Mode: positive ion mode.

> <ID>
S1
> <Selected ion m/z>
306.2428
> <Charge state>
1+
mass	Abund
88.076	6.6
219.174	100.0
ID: Composition C19H32NO2+; not identified further. (p = 1.00). RT = 4.4 min Energy setting: 30.
Fragment ions: 88.076: C4H10NO+; 219.174: C15H23O+ loss of C4H9NO

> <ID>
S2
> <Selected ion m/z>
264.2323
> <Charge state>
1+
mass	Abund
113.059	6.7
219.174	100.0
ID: Composition C17H30NO+; not identified further. Class: Benzene and substituted derivatives. (p = 0.99). RT = 4.4 min Energy setting: 30.
Fragment ions: 219.174: C15H23O+ loss of C2H7N

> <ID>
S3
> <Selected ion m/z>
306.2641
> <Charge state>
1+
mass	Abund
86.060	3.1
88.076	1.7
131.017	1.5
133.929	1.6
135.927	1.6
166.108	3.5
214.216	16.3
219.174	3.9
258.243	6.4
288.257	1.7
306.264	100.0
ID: Composition C16H36NO4+; not identified further. (p = 0.97). RT = 4.3 min Energy setting: 30.
Fragment ions: 86.060: C4H8NO+; 88.076: C4H10NO+; 166.108: C6H16NO4+ loss of C10H20; 214.216: C13H28NO+ loss of C3H8O3; 258.243: C15H32NO2+ loss of CH4O2; 306.264: C16H36NO4+ (precursor)
Structure candidates, most likely first: CCCCCCCCCC[N+](CO)(CCO)CC(O)CO as [M]+ (in silico) (0.09); CCCCCCCCCC[N+](CCO)(CCO)CC(O)O as [M]+ (in silico) (0.08); 3-[decyl(2,3-dihydroxypropyl)amino]propane-1,2-diol, CCCCCCCCCCN(CC(O)CO)CC(O)CO as [M+H]+ (0.03); other (0.80)

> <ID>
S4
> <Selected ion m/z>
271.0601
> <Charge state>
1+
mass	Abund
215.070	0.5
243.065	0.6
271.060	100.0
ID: Composition C15H11O5+; not identified further. (p = 1.00). RT = 4.4 min Energy setting: 30.
Fragment ions: 215.070: C13H11O3+ loss of C2O2; 243.065: C14H11O4+ loss of CO; 271.060: C15H11O5+ (precursor)

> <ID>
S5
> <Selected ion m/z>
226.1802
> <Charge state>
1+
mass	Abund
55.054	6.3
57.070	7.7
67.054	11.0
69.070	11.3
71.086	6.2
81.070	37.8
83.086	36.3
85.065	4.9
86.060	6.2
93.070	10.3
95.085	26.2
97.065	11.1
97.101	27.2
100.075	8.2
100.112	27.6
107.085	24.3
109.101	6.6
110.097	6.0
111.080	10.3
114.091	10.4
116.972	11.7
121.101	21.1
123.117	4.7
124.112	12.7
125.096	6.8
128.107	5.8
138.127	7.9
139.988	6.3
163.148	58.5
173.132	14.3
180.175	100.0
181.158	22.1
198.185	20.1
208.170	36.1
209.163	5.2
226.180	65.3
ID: Composition C13H24NO2+; not identified further. (p = 1.00). RT = 4.4 min Energy setting: 30.
Fragment ions: 55.054: C4H7+ loss of C9H17NO2; 57.070: C4H9+ loss of C9H15NO2; 67.054: C5H7+ loss of C8H17NO2; 69.070: C5H9+ loss of C8H15NO2; 71.086: C5H11+ loss of C8H13NO2; 81.070: C6H9+ loss of C7H15NO2; 83.086: C6H11+ loss of C7H13NO2; 85.065: C5H9O+ loss of C8H15NO; 86.060: C4H8NO+ loss of C9H16O; 93.070: C7H9+ loss of C6H15NO2; 95.085: C7H11+ loss of C6H13NO2; 97.065: C6H9O+ loss of C7H15NO; 97.101: C7H13+ loss of C6H11NO2; 100.075: C5H10NO+ loss of C8H14O; 100.112: C6H14N+ loss of C7H10O2; 107.085: C8H11+ loss of C5H13NO2; 109.101: C8H13+ loss of C5H11NO2; 110.097: C7H12N+ loss of C6H12O2; 111.080: C7H11O+ loss of C6H13NO; 114.091: C6H12NO+ loss of C7H12O; 121.101: C9H13+ loss of C4H11NO2; 123.117: C9H15+ loss of C4H9NO2; 124.112: C8H14N+ loss of C5H10O2; 125.096: C8H13O+ loss of C5H11NO; 128.107: C7H14NO+ loss of C6H10O; 138.127: C9H16N+ loss of C4H8O2; 163.148: C12H19+ loss of CH5NO2; 173.132: C13H17+ loss of 2 H2O + NH3; 180.175: C12H22N+ loss of CH2O2; 181.158: C12H21O+ loss of CH3NO; 198.185: C12H24NO+ loss of CO; 208.170: C13H22NO+ loss of H2O; 226.180: C13H24NO2+ (precursor)

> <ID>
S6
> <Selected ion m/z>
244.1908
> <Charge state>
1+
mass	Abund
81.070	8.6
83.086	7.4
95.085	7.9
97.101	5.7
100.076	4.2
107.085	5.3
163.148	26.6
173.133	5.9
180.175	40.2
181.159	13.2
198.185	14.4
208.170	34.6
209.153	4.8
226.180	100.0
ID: C13H26NO3+; most likely C13H25NO3 as [M+H]+. No structure assigned. Class: Fatty Acyls. (p = 0.98). RT = 4.4 min Energy setting: 30.
Fragment ions: 81.070: C6H9+ loss of C7H17NO3; 83.086: C6H11+ loss of C7H15NO3; 95.085: C7H11+ loss of C6H15NO3; 97.101: C7H13+ loss of C6H13NO3; 100.076: C5H10NO+ loss of C8H16O2; 107.085: C8H11+ loss of C5H15NO3; 163.148: C12H19+ loss of CH7NO3; 173.133: C13H17+ loss of H9NO3; 180.175: C12H22N+ loss of CH2O2 + H2O; 181.159: C12H21O+ loss of CH5NO2; 198.185: C12H24NO+ loss of CH2O2; 208.170: C13H22NO+ loss of 2 H2O; 209.153: C13H21O2+ loss of H2O + NH3; 226.180: C13H24NO2+ loss of H2O
Structure candidates for C13H25NO3 [M+H]+, most likely first: 13-amino-13-oxotridecanoic acid, NC(=O)CCCCCCCCCCCC(=O)O (in silico) (0.21); other (0.79)

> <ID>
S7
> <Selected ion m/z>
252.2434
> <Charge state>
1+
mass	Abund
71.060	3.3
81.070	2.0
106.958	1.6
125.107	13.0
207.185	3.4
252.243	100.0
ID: Composition C15H30N3+; not identified further. (p = 0.97). RT = 4.5 min Energy setting: 30.
Fragment ions: 71.060: C3H7N2+ loss of C12H23N; 81.070: C6H9+ loss of C9H21N3; 125.107: C7H13N2+ loss of C8H17N; 207.185: C13H23N2+ loss of C2H7N; 252.243: C15H30N3+ (precursor)

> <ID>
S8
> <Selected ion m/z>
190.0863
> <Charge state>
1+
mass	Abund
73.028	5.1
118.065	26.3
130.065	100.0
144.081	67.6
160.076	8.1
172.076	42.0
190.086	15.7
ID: C11H12NO2+; most likely C11H11NO2 as [M+H]+. No structure assigned. Class: Indoles and derivatives. (p = 0.91). RT = 4.4 min Energy setting: 30.
Fragment ions: 73.028: C3H5O2+ loss of C8H7N; 118.065: C8H8N+ loss of C3H4O2; 130.065: C9H8N+ loss of C2H4O2; 144.081: C10H10N+ loss of CH2O2; 160.076: C10H10NO+ loss of CH2O; 172.076: C11H10NO+ loss of H2O; 190.086: C11H12NO2+ (precursor)
Structure candidates for C11H11NO2 [M+H]+, most likely first: 2-hydroxy-3-(1H-indol-3-yl)propanal, O=CC(O)Cc1c[nH]c2ccccc12 (0.25); 2-hydroxy-3-(1H-indol-2-yl)propanal, O=CC(O)Cc1cc2ccccc2[nH]1 (0.05); other (0.70)

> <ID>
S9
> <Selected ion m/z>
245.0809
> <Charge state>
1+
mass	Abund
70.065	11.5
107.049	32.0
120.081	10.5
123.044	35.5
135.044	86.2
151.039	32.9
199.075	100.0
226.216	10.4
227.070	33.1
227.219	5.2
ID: Formula only (level 4): C14H12O4, [M+H]+. RT = 4.4 min Energy setting: 30.
Fragment ions: 107.049: C7H7O+ loss of C7H6O3; 123.044: C7H7O2+ loss of C7H6O2; 135.044: C8H7O2+ loss of C6H6O2; 151.039: C8H7O3+ loss of C6H6O; 199.075: C13H11O2+ loss of CH2O2; 227.070: C14H11O3+ loss of H2O

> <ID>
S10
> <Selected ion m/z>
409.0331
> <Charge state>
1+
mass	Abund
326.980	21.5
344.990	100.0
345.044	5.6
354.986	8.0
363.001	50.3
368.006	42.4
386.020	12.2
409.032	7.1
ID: Unassigned. RT = 4.5 min Energy setting: 30.

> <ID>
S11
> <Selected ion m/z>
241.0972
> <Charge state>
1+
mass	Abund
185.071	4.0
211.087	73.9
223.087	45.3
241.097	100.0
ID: C14H13N2O2+; most likely C14H12N2O2 as [M+H]+. No structure assigned. (p = 0.99). RT = 4.4 min Energy setting: 30.
Fragment ions: 185.071: C11H9N2O+ loss of C3H4O; 211.087: C13H11N2O+ loss of CH2O; 223.087: C14H11N2O+ loss of H2O; 241.097: C14H13N2O2+ (precursor)
Structure candidates for C14H12N2O2 [M+H]+, most likely first: 3-hydroxy-1-(9H-pyrido[3,4-b]indol-1-yl)propan-1-one, O=C(CCO)c1nccc2c1[nH]c1ccccc12 (in silico) (0.21); other (0.79)

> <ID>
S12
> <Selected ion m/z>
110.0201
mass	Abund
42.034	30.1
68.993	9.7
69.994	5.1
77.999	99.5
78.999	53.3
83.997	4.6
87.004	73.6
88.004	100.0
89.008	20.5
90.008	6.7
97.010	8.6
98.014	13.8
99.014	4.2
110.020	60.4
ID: No confident match or formula. RT = 4.4 min Energy setting: 30.

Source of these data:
Sample origin: Lacticaseibacillus casei
MS platform: Thermo Orbitrap Exploris 120
Medium: MRS
Dose: 1.5 mM
Method: positive ion mode, reversed phase
Treatment: hydrogen peroxide oxidative stress
Genotype: wild type
Material: bacterial cells
Time: 2 hours
Project: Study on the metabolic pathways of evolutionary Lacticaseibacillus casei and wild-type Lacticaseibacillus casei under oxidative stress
